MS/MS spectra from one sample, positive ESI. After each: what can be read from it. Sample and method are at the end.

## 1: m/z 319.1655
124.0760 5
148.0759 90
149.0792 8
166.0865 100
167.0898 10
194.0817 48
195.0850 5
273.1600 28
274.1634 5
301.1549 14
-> C17H23N2O4+; most likely C17H22N2O4 as [M+H]+. No structure assigned. Retention time: 3.2 min.
Assigned peaks: 124.0760 = C7H10NO+; 148.0759 = C9H10NO+; 166.0865 = C9H12NO2+; 194.0817 = C10H12NO3+; 273.1600 = C16H21N2O2+ (CH2O2 lost); 301.1549 = C17H21N2O3+ (H2O lost)

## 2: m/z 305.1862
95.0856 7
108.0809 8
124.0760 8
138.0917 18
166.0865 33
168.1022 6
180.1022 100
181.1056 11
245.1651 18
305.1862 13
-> Ion formula C17H25N2O3+; adduct and structure open. Retention time: 3.2 min.
Assigned peaks: 95.0856 = C7H11+; 108.0809 = C7H10N+; 124.0760 = C7H10NO+; 138.0917 = C8H12NO+; 166.0865 = C9H12NO2+; 168.1022 = C9H14NO2+; 180.1022 = C10H14NO2+; 245.1651 = C15H21N2O+ (C2H4O2 lost); 305.1862 = C17H25N2O3+ precursor

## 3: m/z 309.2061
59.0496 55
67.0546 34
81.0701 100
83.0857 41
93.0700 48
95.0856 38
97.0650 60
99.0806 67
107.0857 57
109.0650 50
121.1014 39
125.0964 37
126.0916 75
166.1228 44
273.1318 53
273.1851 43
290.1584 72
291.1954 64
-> Ion formula C18H29O4+; adduct and structure open. Retention time: 3.2 min.
Assigned peaks: 59.0496 = C3H7O+; 67.0546 = C5H7+; 81.0701 = C6H9+; 83.0857 = C6H11+; 93.0700 = C7H9+; 95.0856 = C7H11+; 97.0650 = C6H9O+; 99.0806 = C6H11O+; 107.0857 = C8H11+; 109.0650 = C7H9O+; 121.1014 = C9H13+; 125.0964 = C8H13O+; 273.1851 = C18H25O2+ (2 H2O lost); 291.1954 = C18H27O3+ (H2O lost)

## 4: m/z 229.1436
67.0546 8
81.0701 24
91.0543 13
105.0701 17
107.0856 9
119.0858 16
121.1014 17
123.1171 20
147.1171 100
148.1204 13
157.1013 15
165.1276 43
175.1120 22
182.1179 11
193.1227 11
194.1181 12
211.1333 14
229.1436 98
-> [M+H]+ of C12H20O4. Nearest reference: FA 12:2;O2; the fit is partial. Retention time: 3.1 min.
Assigned peaks: 67.0546 = C5H7+; 81.0701 = C6H9+; 91.0543 = C7H7+; 105.0701 = C8H9+; 107.0856 = C8H11+; 119.0858 = C9H11+; 121.1014 = C9H13+; 123.1171 = C9H15+; 147.1171 = C11H15+ (CH6O4 lost); 157.1013 = C12H13+ (H8O4 lost); 165.1276 = C11H17O+ (CH2O2 + H2O lost); 175.1120 = C12H15O+ (3 H2O lost); 193.1227 = C12H17O2+ (2 H2O lost); 229.1436 = C12H21O4+ precursor

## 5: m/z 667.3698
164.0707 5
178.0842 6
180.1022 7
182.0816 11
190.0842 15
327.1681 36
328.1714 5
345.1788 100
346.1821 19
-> Unassigned. Retention time: 3.2 min.

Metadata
Organism: Homo sapiens
MS platform: Q Exactive
Study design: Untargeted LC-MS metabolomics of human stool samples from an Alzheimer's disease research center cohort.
Material: stool
Dataset: U19 Stanford ADRC Samples
